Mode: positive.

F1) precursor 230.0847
111.0442 123 C6H7O2+
125.0058 273 C6H5OS+
139.0215 95 C7H7OS+ (loss of C3H9NO2)
185.0270 999 C8H9O3S+ (loss of C2H7N)
186.0305 91
187.0229 24
230.0846 30 C10H16NO3S+ (precursor)
Annotation: Ion formula probably C10H16NO3S+. Estimated probability 0.55. Observed at 0.6 min.

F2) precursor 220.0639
56.0500 34
72.0810 27
74.0603 70 C3H8NO+
81.0574 23
84.0445 209 C4H6NO+
88.0393 999 C3H6NO2+
89.0427 37
107.0493 35
112.0394 75 C5H6NO2+
114.0373 21
116.0707 33
130.0502 686 C5H8NO3+ (loss of C3H6OS)
131.0534 37
145.0497 49 C6H9O4+ (loss of C2H5NS)
150.0586 24
157.0760 43
158.0600 40
162.0584 45 C6H12NO2S+ (loss of C2H2O2)
174.1492 21
175.0867 71
178.0535 20
203.0820 36
Annotation: Likely formula C8H13NO4S ([M+H]+, ion C8H14NO4S+). Likely class: Carboxylic acids and derivatives. Estimated probability 0.98. Observed at 0.4 min.
Structure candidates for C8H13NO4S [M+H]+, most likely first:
  0.19 N-acetyl-S-(1Z)-propenyl-cysteine-sulfoxide, CC=CS(=O)CC(NC(C)=O)C(=O)O
  0.81 other

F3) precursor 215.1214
70.0654 99 C4H8N+
72.0810 536 C4H10N+
74.0603 102 C3H8NO+
83.0605 66 C4H7N2+
84.0809 74 C5H10N+
95.0492 999 C6H7O+
96.0525 73
110.0602 78 C6H8NO+
114.0664 58
116.0708 284
125.0058 508
126.0091 38
127.0215 35
128.1072 33
137.0461 99
153.0369 41
158.0812 33
169.0972 75
170.0635 386 C8H12NOS+ (loss of C2H7N)
171.0668 39
197.0926 35
198.1130 37
Annotation: Likely formula C10H18N2OS ([M+H]+, ion C10H19N2OS+). Estimated probability 0.96. Observed at 0.3 min.
Structure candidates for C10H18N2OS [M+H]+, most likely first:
  0.49 CN(C)Cc1ccc(CSCCN)o1
  0.51 other

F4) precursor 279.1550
81.0336 220 C5H5O+
82.0653 64 C5H8N+
84.0809 999 C5H10N+
84.9598 210
85.0843 48
86.0966 50 C5H12N+
96.0444 89 C5H6NO+
98.0601 122 C5H8NO+
128.0708 846 C6H10NO2+
130.0865 416 C6H12NO2+
147.1131 109 C6H15N2O2+
149.0235 63 C8H5O3+
164.1068 73 C10H14NO+
180.1022 69 C10H14NO2+ (loss of CH9NO4)
198.9405 54
208.0970 51 C11H14NO3+ (loss of H9NO3)
216.9507 687
225.1234 401 C11H17N2O3+ (loss of 3 H2O)
234.9613 462
243.1338 147 C11H19N2O4+ (loss of 2 H2O)
261.1448 70 C11H21N2O5+ (loss of H2O)
279.1551 305 C11H23N2O6+ (precursor)
Annotation: Likely formula C11H22N2O6 ([M+H]+, ion C11H23N2O6+). Likely class: Carboxylic acids and derivatives. Estimated probability 0.99. Observed at 0.2 min.
Structure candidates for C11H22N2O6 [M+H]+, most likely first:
  0.44 NC(CCCCNCC(=O)C(O)C(O)CO)C(=O)O
  0.07 NC(CCCCNCC1(O)OCC(O)C1O)C(=O)O
  0.49 other

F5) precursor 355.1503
70.0654 31
84.0809 26
86.0965 20
88.0394 999 C3H6NO2+
89.0427 29
110.0715 32
130.0654 76 C9H8N+
132.1022 22
136.0761 25
146.0602 65 C9H8NO+
174.0763 29
176.0711 22
192.0870 101 C7H14NO5+
193.0978 54 C10H13N2O2+
319.1289 21
337.1388 53 C16H21N2O6+ (loss of H2O)
355.1500 340 C16H23N2O7+ (precursor)
Annotation: Likely formula C16H22N2O7 ([M+H]+, ion C16H23N2O7+). Estimated probability 0.79. Observed at 0.4 min.

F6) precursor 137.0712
70.0654 5 C4H8N+ (loss of C3HNO)
84.0809 6
94.0651 82 C6H8N+ (loss of HNCO)
95.0603 11 C5H7N2+ (loss of C2H2O)
96.0444 16 C5H6NO+ (loss of C2H3N)
110.0602 35 C6H8NO+ (loss of HCN)
110.0965 12
121.0398 51 C6H5N2O+ (loss of CH4)
124.0396 6
137.0713 999 C7H9N2O+ (precursor)
Annotation: Ion formula C7H9N2O+; adduct and structure open. Estimated probability 1.00. Observed at 0.2 min.

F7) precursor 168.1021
81.0700 47 C6H9+ (loss of C3H5NO2)
84.0445 41 C4H6NO+ (loss of C5H8O)
89.0598 336
95.0492 42 C6H7O+ (loss of C3H7NO)
109.0649 87 C7H9O+ (loss of C2H5NO)
109.0762 45
110.0602 43 C6H8NO+ (loss of C3H6O)
111.0442 43 C6H7O2+ (loss of C3H7N)
123.0554 68
123.0806 48 C8H11O+ (loss of CH3NO)
124.0759 98 C7H10NO+ (loss of C2H4O)
126.0553 44 C6H8NO2+ (loss of C3H6)
141.0660 37
144.9977 68
150.0552 74
150.0914 101 C9H12NO+ (loss of H2O)
151.0756 54 C9H11O2+ (loss of NH3)
151.0869 133
151.0965 154
151.1231 75
152.0708 127 C8H10NO2+ (loss of CH4)
168.1020 999 C9H14NO2+ (precursor)
Annotation: Ion formula C9H14NO2+; adduct and structure open. Estimated probability 0.99. Observed at 0.4 min.

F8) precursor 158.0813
55.9349 21
70.0654 47 C4H8N+ (loss of C3H4O3)
71.0494 16
84.0445 203 C4H6NO+ (loss of C3H6O2)
97.0077 21
98.0601 102 C5H8NO+ (loss of C2H4O2)
99.0441 17
100.0757 123 C5H10NO+ (loss of C2H2O2)
106.9921 58
112.0758 765 C6H10NO+ (loss of CH2O2)
112.1122 22
113.0791 54
113.9638 66
125.0027 56
128.9510 35
130.0502 28
130.0865 46 C6H12NO2+ (loss of CO)
131.9745 16
135.9456 17
140.0709 63 C7H10NO2+ (loss of H2O)
158.0812 999 C7H12NO3+ (precursor)
Annotation: Likely formula C7H11NO3 ([M+H]+, ion C7H12NO3+). Estimated probability 0.86. Observed at 0.6 min.
Structure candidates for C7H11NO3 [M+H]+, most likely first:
  0.16 1-ethyl-5-oxopyrrolidine-2-carboxylic acid, CCN1C(=O)CCC1C(=O)O
  0.03 N-acetylproline, CC(=O)N1CCCC1C(=O)O
  0.81 other

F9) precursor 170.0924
83.0605 61 C4H7N2+ (loss of C3H5NO2)
88.0757 44
95.0492 89
96.0682 567
97.0761 155 C5H9N2+ (loss of C2H3NO2)
100.0757 94
108.0445 40
109.0762 664 C6H9N2+ (loss of CH3NO2)
110.0602 46
110.0795 43
111.0554 44
114.0551 73
124.0872 642 C6H10N3+ (loss of CH2O2)
125.0235 65
125.0712 455 C6H9N2O+ (loss of CH3NO)
126.0552 37
126.0916 65
126.1028 251 C6H12N3+ (loss of CO2)
128.0234 38
152.0707 187
153.0663 63 C7H9N2O2+ (loss of NH3)
170.0925 999 C7H12N3O2+ (precursor)
Annotation: Tentative: 3-methylhistidine (C7H11N3O2, [M+H]+), Cn1cncc1CC(N)C(=O)O, or a close isomer. Alternative with the same formula: 1-Methyl-L-histidine (Cn1cnc(CC(N)C(=O)O)c1). Class: Carboxylic acids and derivatives. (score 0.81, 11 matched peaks). Observed at 0.2 min.

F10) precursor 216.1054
55.0547 26
70.0654 66 C4H8N+
72.0811 287 C4H10N+
73.0844 21
81.0336 26
89.0056 50 C3H5OS+
95.0492 328 C6H7O+
96.0526 20
111.0442 94 C6H7O2+
116.0708 411 C5H10NO2+
117.0741 53
125.0059 749
126.0092 49
127.0215 29
143.0165 26
153.0371 31
170.0814 24
171.0476 999 C8H11O2S+ (loss of C2H7N)
172.0511 95
172.0970 22
173.0438 28
185.0270 35
Annotation: Likely formula C10H17NO2S ([M+H]+, ion C10H18NO2S+). Estimated probability 0.96. Observed at 0.6 min.
Structure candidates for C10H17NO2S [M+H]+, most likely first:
  0.30 CN(C)Cc1ccc(CSCCO)o1
  0.13 2-[[5-(ethylaminomethyl)furan-2-yl]methylsulfanyl]ethanol, CCNCc1ccc(CSCCO)o1
  0.57 other

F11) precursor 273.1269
86.0965 174 C5H12N+
102.0550 999 C4H8NO2+
103.0583 43
119.9938 32
138.0917 28
157.1336 155 C8H17N2O+
185.1288 49 C9H17N2O2+ (loss of C3H4OS)
228.0689 73 C10H14NO3S+ (loss of C2H7N)
273.1268 36 C12H21N2O3S+ (precursor)
Annotation: Formula C12H20N2O3S ([M+H]+), rings plus double bonds: 4. No structure assigned. Observed at 0.6 min.

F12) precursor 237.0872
55.0547 225 C4H7+
70.0654 48 C4H8N+
72.0810 54
83.0493 78 C5H7O+
84.0809 60 C5H10N+
86.0965 75
87.0441 77 C4H7O2+
101.0598 365 C5H9O2+
120.0810 234 C8H10N+
127.0505 76 C5H7N2O2+
128.0344 82 C5H6NO3+
129.1024 46
136.0760 46 C8H10NO+
138.0553 73 C7H8NO2+ (loss of C4H5NO2)
138.0917 963 C8H12NO+ (loss of C3HNO3)
152.0706 48 C8H10NO2+ (loss of C3H3NO2)
160.0606 47 C6H10NO4+ (loss of C5H3N)
192.0658 999 C10H10NO3+ (loss of CH3NO)
193.0693 132
200.0711 50
222.0747 61
237.0867 44 C11H13N2O4+ (precursor)
Annotation: Ion formula C11H13N2O4+; adduct and structure open. Estimated probability 0.98. Observed at 0.5 min.

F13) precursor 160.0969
69.0338 20 C4H5O+ (loss of C3H9NO2)
70.0654 47 C4H8N+ (loss of C3H6O3)
86.0601 105 C4H8NO+ (loss of C3H6O2)
96.0808 26 C6H10N+ (loss of CH2O2 + H2O)
98.0601 716 C5H8NO+ (loss of C2H6O2)
99.0634 40
101.0598 39
112.0758 25 C6H10NO+ (loss of CH4O2)
113.9638 42
114.1279 38
124.0760 106 C7H10NO+ (loss of 2 H2O)
142.0865 999 C7H12NO2+ (loss of H2O)
142.1228 25
143.0898 84
160.0969 322 C7H14NO3+ (precursor)
Annotation: Level 3: related to the [M+H]+ ion of N-methyldeoxynojirimycin, CN1CC(O)C(O)C(O)C1CO, with -H2O (-18.0106 Da). (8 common, 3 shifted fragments) That gives C7H14NO3+. The formula is firmer than the structure. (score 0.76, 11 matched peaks). Observed at 0.4 min.

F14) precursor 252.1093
74.0603 25
84.0809 20
99.0441 28 C5H7O2+
101.0598 27
117.0548 87 C5H9O3+
136.0621 999 C5H6N5+
136.0759 147
137.0461 182
137.0654 56
152.0708 31
178.0501 50
252.1089 54 C10H14N5O3+ (precursor)
Annotation: Formula C10H13N5O3, ion [M+H]+. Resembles Deoxyadenosine (Nc1ncnc2c1ncn2C1CC(O)C(CO)O1) but not peak for peak; possibly an isomer. Ambiguous: 5'-deoxyadenosine (CC1OC(n2cnc3c(N)ncnc32)C(O)C1O) fits too. Class: Purine nucleosides. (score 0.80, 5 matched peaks). Observed at 0.4 min.

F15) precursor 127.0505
55.0183 18 C3H3O+ (loss of C2H4N2O)
56.0500 25 C3H6N+ (loss of C2HNO2)
69.0338 14 C4H5O+ (loss of CH2N2O)
72.0447 25 C3H6NO+ (loss of C2HNO)
81.0337 18
81.0449 19 C4H5N2+ (loss of CH2O2)
81.0700 21
82.0289 19 C4H4NO+ (loss of CH3NO)
82.0653 61
84.0445 98 C4H6NO+ (loss of HNCO)
84.9598 56
86.0601 16
100.0393 301 C4H6NO2+ (loss of HCN)
100.0757 79
108.0445 16
109.0286 18
109.0398 73 C5H5N2O+ (loss of H2O)
110.0238 263 C5H4NO2+ (loss of NH3)
110.0602 16
111.0271 14
112.0157 13
127.0504 999 C5H7N2O2+ (precursor)
Annotation: Ion formula C5H7N2O2+; adduct and structure open. Likely class: Diazines. Estimated probability 1.00. Observed at 0.5 min.

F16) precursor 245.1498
69.0702 163
72.0810 106
86.0965 554 C5H12N+
87.0553 439 C3H7N2O+
98.0237 161
100.0757 181
101.0598 122
110.0238 148 C5H4NO2+
118.0864 193 C5H12NO2+
124.0396 94
132.1022 226 C6H14NO2+
141.1025 584 C7H13N2O+
143.1181 410 C7H15N2O+
155.1180 93 C8H15N2O+ (loss of C3H6O3)
166.0863 788 C9H12NO2+ (loss of C2H9NO2)
181.0974 124
183.1131 117 C9H15N2O2+ (loss of C2H6O2)
187.1080 577 C8H15N2O3+ (loss of C3H6O)
200.1398 332
212.0919 999
229.1183 468 C10H17N2O4+ (loss of CH4)
245.1496 673 C11H21N2O4+ (precursor)
Annotation: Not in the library, but it fragments like Asparaginyl-Isoleucine (CCC(C)C(NC(=O)C(N)CC(N)=O)C(=O)O) offset by -0.9952 = +CH -N. 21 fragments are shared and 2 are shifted. Ion C11H21N2O4+, neutral C11H20N2O4. The link is tentative. Observed at 0.5 min.

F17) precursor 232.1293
70.0654 53 C4H8N+
72.0810 236 C4H10N+
86.0965 999 C5H12N+
87.0553 170 C3H7N2O+
88.0393 63 C3H6NO2+
98.0965 47 C6H12N+
101.0598 67 C5H9O2+
116.1071 59 C6H14NO+
118.0864 180 C5H12NO2+
120.0657 64 C4H10NO3+
127.0868 219 C6H11N2O+
129.1025 50 C6H13N2O+
152.0707 435 C8H10NO2+ (loss of CH8N2O2)
158.0812 45 C7H12NO3+ (loss of C2H6N2O)
162.1026 48
173.0923 192 C7H13N2O3+ (loss of C2H5NO)
186.1128 51
186.1240 63 C8H16N3O2+ (loss of CH2O2)
187.1081 82 C8H15N2O3+ (loss of CH3NO)
198.0765 324
215.1026 128 C9H15N2O4+ (loss of NH3)
216.1594 85
Annotation: Likely formula C9H17N3O4 ([M+H]+, ion C9H18N3O4+). Estimated probability 0.97. Observed at 0.4 min.
Structure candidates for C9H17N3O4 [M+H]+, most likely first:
  0.26 Asn-Val, CC(C)C(NC(=O)C(N)CC(N)=O)C(=O)O
  0.74 other

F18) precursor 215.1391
70.0654 201 C4H8N+
72.0811 999 C4H10N+
74.0603 196 C3H8NO+
84.0445 42 C4H6NO+
84.0809 147 C5H10N+
86.0965 48 C5H12N+
95.0492 491 C6H7O+
110.0602 54 C6H8NO+
114.0664 209
116.0708 539 C5H10NO2+ (loss of C5H9NO)
125.0058 243
127.0868 43 C6H11N2O+ (loss of C4H8O2)
128.0709 54 C6H10NO2+ (loss of C4H9NO)
129.1025 116 C6H13N2O+ (loss of C4H6O2)
152.0708 101 C8H10NO2+ (loss of C2H9NO)
170.0636 190
179.0817 47
197.0926 56
198.0766 47
198.1132 44 C10H16NO3+ (loss of NH3)
199.1083 54 C9H15N2O3+ (loss of CH4)
215.1391 284 C10H19N2O3+ (precursor)
Annotation: Likely formula C10H18N2O3 ([M+H]+, ion C10H19N2O3+). Likely class: Carboxylic acids and derivatives. Estimated probability 0.97. Observed at 0.3 min.

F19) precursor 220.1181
60.0449 999 C2H6NO+
84.0809 120 C5H10N+
86.0965 921 C5H12N+
87.0554 116
87.0999 107
88.0394 277 C3H6NO2+
100.0758 131 C5H10NO+
101.0598 131 C5H9O2+
102.0550 83 C4H8NO2+
112.0759 209
128.1072 91 C7H14NO+ (loss of C2H4O4)
130.0502 221 C5H8NO3+ (loss of C4H10O2)
132.1022 847 C6H14NO2+ (loss of C3H4O3)
133.1055 123
144.1022 131 C7H14NO2+ (loss of C2H4O3)
156.1020 518 C8H14NO2+ (loss of CH2O2 + H2O)
173.1288 768
174.1127 199 C8H16NO3+ (loss of CH2O2)
174.1321 137
184.0971 117
201.1238 86
202.1079 346 C9H16NO4+ (loss of H2O)
Annotation: Level 3: related to the [M+H]+ ion of Ser-Ile, CCC(C)C(NC(=O)C(N)CO)C(=O)O, with +O -HN (+0.9840 Da). 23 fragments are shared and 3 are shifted. So [M+H]+ of C9H17NO5. Reads as NH replaced by O (such as amide to acid). The link is tentative. Observed at 0.5 min.

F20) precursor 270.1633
56.0500 280 C3H6N+
70.0654 173 C4H8N+
81.0337 110 C5H5O+
99.0918 197 C5H11N2+
110.0966 102 C7H12N+
112.0507 227 C4H6N3O+
116.0708 86
124.0760 88 C7H10NO+
125.0059 318 C6H5OS+
127.0392 409
131.0641 999 C5H11N2S+
136.0621 137
138.0917 159 C8H12NO+
139.0506 128
152.0707 98
157.0608 99
170.0636 92 C8H12NOS+
209.0925 139
225.1057 185 C11H17N2OS+ (loss of C2H7N)
253.1179 83
253.1549 67
270.1637 248 C13H24N3OS+ (precursor)
Annotation: Likely formula C13H23N3OS ([M+H]+, ion C13H24N3OS+). Estimated probability 0.91. Observed at 0.4 min.
Structure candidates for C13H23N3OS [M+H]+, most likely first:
  0.53 C=C(NC)NCCSCc1ccc(CN(C)C)o1
  0.47 other
